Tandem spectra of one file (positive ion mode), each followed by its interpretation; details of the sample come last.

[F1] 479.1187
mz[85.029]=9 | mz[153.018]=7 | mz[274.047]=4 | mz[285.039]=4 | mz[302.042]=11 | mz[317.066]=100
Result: C22H22O12, seen as [M+H]+. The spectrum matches Isorhamnetin-3-O-glucoside, COc1cc(-c2oc3cc(O)cc(O)c3c(=O)c2OC2OC(CO)C(O)C(O)C2O)ccc1O (MSI level 2). Regioisomers cannot be ruled out by MS2. Belongs to Phenylpropanoids and polyketides / Flavonoids. CE 27.5.
Annotated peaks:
317.066 C16H13O7+
302.042 C15H10O7+•
285.039 C15H9O6+
153.018 C7H5O4+
85.029 C4H5O2+

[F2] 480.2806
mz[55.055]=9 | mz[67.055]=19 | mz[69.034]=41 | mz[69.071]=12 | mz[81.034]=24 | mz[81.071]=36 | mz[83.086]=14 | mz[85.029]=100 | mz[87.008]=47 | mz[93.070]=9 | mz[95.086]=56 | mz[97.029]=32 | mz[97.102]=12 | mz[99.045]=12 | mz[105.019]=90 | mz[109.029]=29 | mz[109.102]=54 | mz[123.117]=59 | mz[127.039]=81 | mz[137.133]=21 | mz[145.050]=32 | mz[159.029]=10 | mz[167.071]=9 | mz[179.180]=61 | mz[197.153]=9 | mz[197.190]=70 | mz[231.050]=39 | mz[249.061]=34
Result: Ion C22H42NO10+, likely [M+NH4]+ of C22H38O10; structure open. CE 27.5.
Annotated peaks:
249.061 C9H13O8+
231.050 C9H11O7+
197.190 C13H25O+
197.153 C12H21O2+
179.180 C13H23+
167.071 C9H11O3+
159.029 C6H7O5+
145.050 C6H9O4+
137.133 C10H17+
127.039 C6H7O3+
123.117 C9H15+
109.102 C8H13+
109.029 C6H5O2+
105.019 C3H5O4+
99.045 C5H7O2+
97.102 C7H13+
97.029 C5H5O2+
95.086 C7H11+
93.070 C7H9+
87.008 C3H3O3+
85.029 C4H5O2+
83.086 C6H11+
81.071 C6H9+
81.034 C5H5O+
69.071 C5H9+
69.034 C4H5O+
67.055 C5H7+
55.055 C4H7+

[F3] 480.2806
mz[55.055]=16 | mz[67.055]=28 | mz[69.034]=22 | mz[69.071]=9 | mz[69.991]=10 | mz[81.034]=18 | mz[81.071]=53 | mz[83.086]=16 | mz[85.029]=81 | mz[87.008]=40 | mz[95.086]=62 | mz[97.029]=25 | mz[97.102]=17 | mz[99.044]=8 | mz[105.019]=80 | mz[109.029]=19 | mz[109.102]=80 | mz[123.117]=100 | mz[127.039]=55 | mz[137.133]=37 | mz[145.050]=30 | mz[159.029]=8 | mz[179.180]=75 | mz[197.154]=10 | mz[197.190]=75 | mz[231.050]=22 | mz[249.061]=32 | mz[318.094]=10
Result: Ion C22H42NO10+, likely [M+NH4]+ of C22H38O10; structure open. CE 27.5.
Annotated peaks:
249.061 C9H13O8+
231.050 C9H11O7+
197.190 C13H25O+
197.154 C12H21O2+
179.180 C13H23+
159.029 C6H7O5+
145.050 C6H9O4+
137.133 C10H17+
127.039 C6H7O3+
123.117 C9H15+
109.102 C8H13+
109.029 C6H5O2+
105.019 C3H5O4+
99.044 C5H7O2+
97.102 C7H13+
97.029 C5H5O2+
95.086 C7H11+
87.008 C3H3O3+
85.029 C4H5O2+
83.086 C6H11+
81.071 C6H9+
81.034 C5H5O+
69.071 C5H9+
69.034 C4H5O+
67.055 C5H7+
55.055 C4H7+

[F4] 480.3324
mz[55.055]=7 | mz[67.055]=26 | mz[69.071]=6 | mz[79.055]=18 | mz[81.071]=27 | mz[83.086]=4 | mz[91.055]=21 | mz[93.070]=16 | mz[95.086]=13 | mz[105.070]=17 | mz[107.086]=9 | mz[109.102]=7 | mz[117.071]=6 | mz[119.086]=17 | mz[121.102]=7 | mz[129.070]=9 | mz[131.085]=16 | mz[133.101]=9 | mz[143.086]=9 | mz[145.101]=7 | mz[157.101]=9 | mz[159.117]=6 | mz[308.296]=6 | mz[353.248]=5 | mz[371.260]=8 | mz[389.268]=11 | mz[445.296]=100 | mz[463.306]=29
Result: Ion formula C27H46NO6+; adduct and structure open. CE 27.5.
Annotated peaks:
463.306 C27H43O6+
445.296 C27H41O5+
371.260 C24H35O3+
353.248 C24H33O2+
308.296 C20H38NO+
159.117 C12H15+
157.101 C12H13+
145.101 C11H13+
143.086 C11H11+
133.101 C10H13+
131.085 C10H11+
129.070 C10H9+
121.102 C9H13+
119.086 C9H11+
117.071 C9H9+
109.102 C8H13+
107.086 C8H11+
105.070 C8H9+
95.086 C7H11+
93.070 C7H9+
91.055 C7H7+
83.086 C6H11+
81.071 C6H9+
79.055 C6H7+
69.071 C5H9+
67.055 C5H7+
55.055 C4H7+

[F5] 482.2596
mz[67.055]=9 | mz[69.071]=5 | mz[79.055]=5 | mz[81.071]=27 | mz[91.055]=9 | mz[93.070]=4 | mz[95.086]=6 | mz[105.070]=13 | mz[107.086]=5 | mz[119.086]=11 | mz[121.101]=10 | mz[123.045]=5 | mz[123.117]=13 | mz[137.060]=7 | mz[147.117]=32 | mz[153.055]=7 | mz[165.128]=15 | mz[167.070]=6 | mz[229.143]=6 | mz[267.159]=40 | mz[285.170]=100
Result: Ion C21H40NO11+, likely [M+NH4]+ of C21H36O11; structure open. CE 27.5.
Annotated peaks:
285.170 C15H25O5+
229.143 C12H21O4+
167.070 C9H11O3+
165.128 C11H17O+
153.055 C8H9O3+
147.117 C11H15+
137.060 C8H9O2+
123.117 C9H15+
123.045 C7H7O2+
121.101 C9H13+
119.086 C9H11+
107.086 C8H11+
105.070 C8H9+
95.086 C7H11+
93.070 C7H9+
91.055 C7H7+
81.071 C6H9+
79.055 C6H7+
69.071 C5H9+
67.055 C5H7+

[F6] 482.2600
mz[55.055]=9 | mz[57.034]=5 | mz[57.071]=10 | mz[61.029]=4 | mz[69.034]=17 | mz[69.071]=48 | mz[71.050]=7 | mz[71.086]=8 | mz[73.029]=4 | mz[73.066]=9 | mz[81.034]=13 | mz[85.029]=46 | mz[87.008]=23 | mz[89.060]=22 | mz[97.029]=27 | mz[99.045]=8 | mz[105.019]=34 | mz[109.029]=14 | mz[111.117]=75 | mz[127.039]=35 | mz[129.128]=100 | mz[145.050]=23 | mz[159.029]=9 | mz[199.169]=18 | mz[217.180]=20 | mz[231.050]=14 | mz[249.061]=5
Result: Ion C21H40NO11+, likely [M+NH4]+ of C21H36O11; structure open. CE 27.5.
Annotated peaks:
249.061 C9H13O8+
231.050 C9H11O7+
217.180 C12H25O3+
199.169 C12H23O2+
159.029 C6H7O5+
145.050 C6H9O4+
129.128 C8H17O+
127.039 C6H7O3+
111.117 C8H15+
109.029 C6H5O2+
105.019 C3H5O4+
99.045 C5H7O2+
97.029 C5H5O2+
89.060 C4H9O2+
87.008 C3H3O3+
85.029 C4H5O2+
81.034 C5H5O+
73.066 C4H9O+
73.029 C3H5O2+
71.086 C5H11+
71.050 C4H7O+
69.071 C5H9+
69.034 C4H5O+
61.029 C2H5O2+
57.071 C4H9+
57.034 C3H5O+
55.055 C4H7+

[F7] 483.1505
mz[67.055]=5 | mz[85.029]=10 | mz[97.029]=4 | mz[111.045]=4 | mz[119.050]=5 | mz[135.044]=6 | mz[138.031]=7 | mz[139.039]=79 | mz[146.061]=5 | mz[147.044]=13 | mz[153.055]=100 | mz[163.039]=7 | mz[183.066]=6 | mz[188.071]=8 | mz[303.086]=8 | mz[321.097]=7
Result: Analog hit: Catechin 3-O-glucose | OCC1OC(OC2Cc3c(O)cc(O)cc3OC2c2ccc(O)c(O)c2)C(O)C(O)C1O | [M+H]+ | delta +30.0106 | +CH2O. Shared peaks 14, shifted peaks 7. Formula C22H26O12, [M+H]+. The scaffold is a hypothesis. CE 27.5.
Annotated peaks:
321.097 C16H17O7+
303.086 C16H15O6+
183.066 C9H11O4+
163.039 C9H7O3+
153.055 C8H9O3+
147.044 C9H7O2+
139.039 C7H7O3+
135.044 C8H7O2+
119.050 C8H7O+
111.045 C6H7O2+
97.029 C5H5O2+
85.029 C4H5O2+

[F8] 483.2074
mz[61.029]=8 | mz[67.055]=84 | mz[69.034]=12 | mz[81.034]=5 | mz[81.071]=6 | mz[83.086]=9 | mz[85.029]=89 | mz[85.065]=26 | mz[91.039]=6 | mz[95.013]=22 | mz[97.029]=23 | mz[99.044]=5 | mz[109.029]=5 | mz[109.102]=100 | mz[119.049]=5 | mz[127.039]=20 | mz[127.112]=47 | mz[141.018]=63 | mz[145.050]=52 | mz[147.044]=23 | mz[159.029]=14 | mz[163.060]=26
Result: Ion formula C20H35O13+; adduct and structure open. Likely class: Fatty Acyls. CE 27.5.
Annotated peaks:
163.060 C6H11O5+
159.029 C6H7O5+
147.044 C9H7O2+
145.050 C6H9O4+
141.018 C6H5O4+
127.112 C8H15O+
127.039 C6H7O3+
119.049 C8H7O+
109.102 C8H13+
109.029 C6H5O2+
99.044 C5H7O2+
97.029 C5H5O2+
95.013 C5H3O2+
91.039 C3H7O3+
85.065 C5H9O+
85.029 C4H5O2+
83.086 C6H11+
81.071 C6H9+
81.034 C5H5O+
69.034 C4H5O+
67.055 C5H7+
61.029 C2H5O2+

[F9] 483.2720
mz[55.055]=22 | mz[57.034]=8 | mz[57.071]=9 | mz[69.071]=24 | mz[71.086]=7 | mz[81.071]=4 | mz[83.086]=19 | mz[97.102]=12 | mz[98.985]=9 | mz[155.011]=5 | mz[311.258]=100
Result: Ion C22H44O9P+, likely [M+H]+ of C22H43O9P; structure open. Likely class: Glycerophospholipids. CE 27.5.
Annotated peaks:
311.258 C19H35O3+
155.011 C3H8O5P+
98.985 H4O4P+
97.102 C7H13+
83.086 C6H11+
81.071 C6H9+
71.086 C5H11+
69.071 C5H9+
57.071 C4H9+
57.034 C3H5O+
55.055 C4H7+

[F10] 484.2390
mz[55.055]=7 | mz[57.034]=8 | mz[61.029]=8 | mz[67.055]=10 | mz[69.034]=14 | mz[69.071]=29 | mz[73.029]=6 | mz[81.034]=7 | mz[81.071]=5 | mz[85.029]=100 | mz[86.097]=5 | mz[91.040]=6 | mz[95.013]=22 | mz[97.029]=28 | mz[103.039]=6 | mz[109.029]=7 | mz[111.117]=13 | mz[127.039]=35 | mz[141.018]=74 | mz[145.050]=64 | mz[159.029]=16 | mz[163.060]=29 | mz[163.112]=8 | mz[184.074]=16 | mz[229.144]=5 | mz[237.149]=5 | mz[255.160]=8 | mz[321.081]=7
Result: Ion C20H38NO12+, likely [M+NH4]+ of C20H34O12; structure open. CE 27.5.
Annotated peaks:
255.160 C14H23O4+
237.149 C14H21O3+
229.144 C12H21O4+
184.074 C9H12O4+•
163.112 C11H15O+
163.060 C6H11O5+
159.029 C6H7O5+
145.050 C6H9O4+
141.018 C6H5O4+
127.039 C6H7O3+
111.117 C8H15+
109.029 C6H5O2+
103.039 C4H7O3+
97.029 C5H5O2+
95.013 C5H3O2+
91.040 C3H7O3+
85.029 C4H5O2+
81.071 C6H9+
81.034 C5H5O+
73.029 C3H5O2+
69.071 C5H9+
69.034 C4H5O+
67.055 C5H7+
61.029 C2H5O2+
57.034 C3H5O+
55.055 C4H7+

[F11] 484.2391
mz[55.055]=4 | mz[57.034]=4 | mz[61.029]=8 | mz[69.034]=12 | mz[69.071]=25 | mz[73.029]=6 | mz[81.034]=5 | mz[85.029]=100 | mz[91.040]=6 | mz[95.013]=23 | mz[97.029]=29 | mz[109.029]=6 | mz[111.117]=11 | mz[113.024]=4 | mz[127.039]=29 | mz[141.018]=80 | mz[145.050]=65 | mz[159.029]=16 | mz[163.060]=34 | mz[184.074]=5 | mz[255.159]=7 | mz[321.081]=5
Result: Ion C20H38NO12+, likely [M+NH4]+ of C20H34O12; structure open. CE 27.5.
Annotated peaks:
255.159 C14H23O4+
163.060 C6H11O5+
159.029 C6H7O5+
145.050 C6H9O4+
141.018 C6H5O4+
127.039 C6H7O3+
113.024 C5H5O3+
111.117 C8H15+
109.029 C6H5O2+
97.029 C5H5O2+
95.013 C5H3O2+
91.040 C3H7O3+
85.029 C4H5O2+
81.034 C5H5O+
73.029 C3H5O2+
69.071 C5H9+
69.034 C4H5O+
61.029 C2H5O2+
57.034 C3H5O+
55.055 C4H7+

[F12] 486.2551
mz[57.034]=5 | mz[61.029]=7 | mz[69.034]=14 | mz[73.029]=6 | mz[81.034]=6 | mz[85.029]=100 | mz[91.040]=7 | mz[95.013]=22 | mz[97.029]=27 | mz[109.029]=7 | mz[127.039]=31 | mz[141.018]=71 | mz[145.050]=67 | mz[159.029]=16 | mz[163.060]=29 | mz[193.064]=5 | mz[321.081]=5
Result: Ion C20H40NO12+, likely [M+NH4]+ of C20H36O12; structure open. Likely class: Fatty Acyls. CE 27.5.
Annotated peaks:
193.064 C14H9O+
163.060 C6H11O5+
159.029 C6H7O5+
145.050 C6H9O4+
141.018 C6H5O4+
127.039 C6H7O3+
109.029 C6H5O2+
97.029 C5H5O2+
95.013 C5H3O2+
91.040 C3H7O3+
85.029 C4H5O2+
81.034 C5H5O+
73.029 C3H5O2+
69.034 C4H5O+
61.029 C2H5O2+
57.034 C3H5O+

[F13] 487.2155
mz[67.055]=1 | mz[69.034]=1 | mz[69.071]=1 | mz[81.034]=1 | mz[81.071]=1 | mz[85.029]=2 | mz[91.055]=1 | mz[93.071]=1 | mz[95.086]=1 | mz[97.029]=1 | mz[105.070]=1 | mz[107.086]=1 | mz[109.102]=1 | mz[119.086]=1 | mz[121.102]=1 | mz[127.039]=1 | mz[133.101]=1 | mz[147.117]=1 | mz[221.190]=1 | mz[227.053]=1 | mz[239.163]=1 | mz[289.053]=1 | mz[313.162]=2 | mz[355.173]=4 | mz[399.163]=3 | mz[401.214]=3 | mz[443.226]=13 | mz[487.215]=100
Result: Ion C21H36NaO11+, likely [M+Na]+ of C21H36O11; structure open. CE 27.5.
Annotated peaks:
487.215 precursor
443.226 C20H36NaO9+
401.214 C18H34NaO8+
399.163 C17H28NaO9+
355.173 C16H28NaO7+
313.162 C14H26NaO6+
289.053 C9H14NaO9+
239.163 C12H24NaO3+
227.053 C8H12NaO6+
221.190 C15H25O+
147.117 C11H15+
133.101 C10H13+
127.039 C6H7O3+
121.102 C9H13+
119.086 C9H11+
109.102 C8H13+
107.086 C8H11+
105.070 C8H9+
97.029 C5H5O2+
95.086 C7H11+
93.071 C7H9+
91.055 C7H7+
85.029 C4H5O2+
81.071 C6H9+
81.034 C5H5O+
69.071 C5H9+
69.034 C4H5O+
67.055 C5H7+

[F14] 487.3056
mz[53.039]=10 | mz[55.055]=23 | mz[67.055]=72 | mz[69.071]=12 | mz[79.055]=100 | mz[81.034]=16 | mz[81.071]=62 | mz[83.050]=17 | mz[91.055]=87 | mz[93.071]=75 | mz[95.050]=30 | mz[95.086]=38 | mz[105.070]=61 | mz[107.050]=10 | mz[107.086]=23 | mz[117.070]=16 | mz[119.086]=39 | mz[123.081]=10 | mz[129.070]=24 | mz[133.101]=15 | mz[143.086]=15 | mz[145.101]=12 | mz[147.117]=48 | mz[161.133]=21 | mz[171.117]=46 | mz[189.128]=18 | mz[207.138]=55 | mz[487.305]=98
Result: Ion formula C29H43O6+; adduct and structure open. CE 27.5.
Annotated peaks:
487.305 precursor
207.138 C13H19O2+
189.128 C13H17O+
171.117 C13H15+
161.133 C12H17+
147.117 C11H15+
145.101 C11H13+
143.086 C11H11+
133.101 C10H13+
129.070 C10H9+
123.081 C8H11O+
119.086 C9H11+
117.070 C9H9+
107.086 C8H11+
107.050 C7H7O+
105.070 C8H9+
95.086 C7H11+
95.050 C6H7O+
93.071 C7H9+
91.055 C7H7+
83.050 C5H7O+
81.071 C6H9+
81.034 C5H5O+
79.055 C6H7+
69.071 C5H9+
67.055 C5H7+
55.055 C4H7+
53.039 C4H5+

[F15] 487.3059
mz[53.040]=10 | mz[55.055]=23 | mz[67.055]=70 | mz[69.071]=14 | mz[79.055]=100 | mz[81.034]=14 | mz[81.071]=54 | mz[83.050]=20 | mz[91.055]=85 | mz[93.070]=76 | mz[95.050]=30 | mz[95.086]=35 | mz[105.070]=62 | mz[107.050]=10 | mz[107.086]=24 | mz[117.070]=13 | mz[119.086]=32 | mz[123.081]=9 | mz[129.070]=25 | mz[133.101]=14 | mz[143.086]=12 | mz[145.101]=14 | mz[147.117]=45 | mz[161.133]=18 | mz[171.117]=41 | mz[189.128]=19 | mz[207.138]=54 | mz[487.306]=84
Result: Ion formula C29H43O6+; adduct and structure open. CE 27.5.
Annotated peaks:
487.306 precursor
207.138 C13H19O2+
189.128 C13H17O+
171.117 C13H15+
161.133 C12H17+
147.117 C11H15+
145.101 C11H13+
143.086 C11H11+
133.101 C10H13+
129.070 C10H9+
123.081 C8H11O+
119.086 C9H11+
117.070 C9H9+
107.086 C8H11+
107.050 C7H7O+
105.070 C8H9+
95.086 C7H11+
95.050 C6H7O+
93.070 C7H9+
91.055 C7H7+
83.050 C5H7O+
81.071 C6H9+
81.034 C5H5O+
79.055 C6H7+
69.071 C5H9+
67.055 C5H7+
55.055 C4H7+
53.040 C4H5+

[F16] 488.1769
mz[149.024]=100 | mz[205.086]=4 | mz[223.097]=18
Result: Ion C21H30NO12+, likely [M+NH4]+ of C21H26O12; structure open. Likely class: Carboxylic acids and derivatives. CE 27.5.
Annotated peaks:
223.097 C12H15O4+
205.086 C12H13O3+
149.024 C8H5O3+
Ranked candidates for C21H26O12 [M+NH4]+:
CCCCOC(=O)c1ccccc1C(=O)OC1OC(COC(=O)CC(=O)O)C(O)C(O)C1O (in silico): 0.17
other: 0.83

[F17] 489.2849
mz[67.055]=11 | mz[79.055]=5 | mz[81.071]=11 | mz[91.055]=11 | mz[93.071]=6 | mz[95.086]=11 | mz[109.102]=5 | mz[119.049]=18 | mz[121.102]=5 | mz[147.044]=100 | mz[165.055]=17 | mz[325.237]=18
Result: Ion formula C28H41O7+; adduct and structure open. CE 27.5.
Annotated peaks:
325.237 C19H33O4+
165.055 C9H9O3+
147.044 C9H7O2+
121.102 C9H13+
119.049 C8H7O+
109.102 C8H13+
95.086 C7H11+
93.071 C7H9+
91.055 C7H7+
81.071 C6H9+
79.055 C6H7+
67.055 C5H7+

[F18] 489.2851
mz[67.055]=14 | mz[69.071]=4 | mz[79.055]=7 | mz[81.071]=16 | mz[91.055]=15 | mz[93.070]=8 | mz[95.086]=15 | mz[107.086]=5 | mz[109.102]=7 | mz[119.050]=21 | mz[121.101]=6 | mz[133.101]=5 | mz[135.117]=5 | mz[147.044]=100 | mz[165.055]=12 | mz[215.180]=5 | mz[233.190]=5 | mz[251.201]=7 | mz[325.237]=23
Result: Ion formula C28H41O7+; adduct and structure open. CE 27.5.
Annotated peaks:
325.237 C19H33O4+
251.201 C16H27O2+
233.190 C16H25O+
215.180 C16H23+
165.055 C9H9O3+
147.044 C9H7O2+
135.117 C10H15+
133.101 C10H13+
121.101 C9H13+
119.050 C8H7O+
109.102 C8H13+
107.086 C8H11+
95.086 C7H11+
93.070 C7H9+
91.055 C7H7+
81.071 C6H9+
79.055 C6H7+
69.071 C5H9+
67.055 C5H7+

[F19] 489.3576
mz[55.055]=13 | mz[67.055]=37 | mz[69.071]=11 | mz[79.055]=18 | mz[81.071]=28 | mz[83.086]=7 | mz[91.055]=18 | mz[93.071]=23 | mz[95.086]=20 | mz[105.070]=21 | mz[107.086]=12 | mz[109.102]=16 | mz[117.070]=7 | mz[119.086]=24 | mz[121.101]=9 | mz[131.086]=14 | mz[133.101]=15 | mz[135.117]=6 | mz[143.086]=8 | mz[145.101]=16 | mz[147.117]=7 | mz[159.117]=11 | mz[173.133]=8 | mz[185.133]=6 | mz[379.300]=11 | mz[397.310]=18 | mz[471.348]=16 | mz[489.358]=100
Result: Ion formula C30H49O5+; adduct and structure open. CE 27.5.
Annotated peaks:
489.358 precursor
471.348 C30H47O4+
397.310 C27H41O2+
379.300 C27H39O+
185.133 C14H17+
173.133 C13H17+
159.117 C12H15+
147.117 C11H15+
145.101 C11H13+
143.086 C11H11+
135.117 C10H15+
133.101 C10H13+
131.086 C10H11+
121.101 C9H13+
119.086 C9H11+
117.070 C9H9+
109.102 C8H13+
107.086 C8H11+
105.070 C8H9+
95.086 C7H11+
93.071 C7H9+
91.055 C7H7+
83.086 C6H11+
81.071 C6H9+
79.055 C6H7+
69.071 C5H9+
67.055 C5H7+
55.055 C4H7+

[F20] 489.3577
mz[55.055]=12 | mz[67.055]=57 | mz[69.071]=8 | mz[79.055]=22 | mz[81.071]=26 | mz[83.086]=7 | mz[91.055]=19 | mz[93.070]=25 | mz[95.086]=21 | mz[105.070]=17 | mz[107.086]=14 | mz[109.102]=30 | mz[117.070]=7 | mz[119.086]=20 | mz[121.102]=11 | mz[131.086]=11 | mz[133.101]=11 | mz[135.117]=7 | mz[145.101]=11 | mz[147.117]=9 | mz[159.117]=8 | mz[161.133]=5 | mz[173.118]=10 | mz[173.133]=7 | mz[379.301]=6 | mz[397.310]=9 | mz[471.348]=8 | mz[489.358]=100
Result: Ion formula C30H49O5+; adduct and structure open. CE 27.5.
Annotated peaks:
489.358 precursor
471.348 C30H47O4+
397.310 C27H41O2+
379.301 C27H39O+
173.133 C13H17+
173.118 C9H17O3+
161.133 C12H17+
159.117 C12H15+
147.117 C11H15+
145.101 C11H13+
135.117 C10H15+
133.101 C10H13+
131.086 C10H11+
121.102 C9H13+
119.086 C9H11+
117.070 C9H9+
109.102 C8H13+
107.086 C8H11+
105.070 C8H9+
95.086 C7H11+
93.070 C7H9+
91.055 C7H7+
83.086 C6H11+
81.071 C6H9+
79.055 C6H7+
69.071 C5H9+
67.055 C5H7+
55.055 C4H7+

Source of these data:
Species named by the depositors: Robinia pseudoacacia
MS platform: Q Exactive
Project: Reference metabolome of Robinia pseudoacacia, several tissues, redundant spectra removed
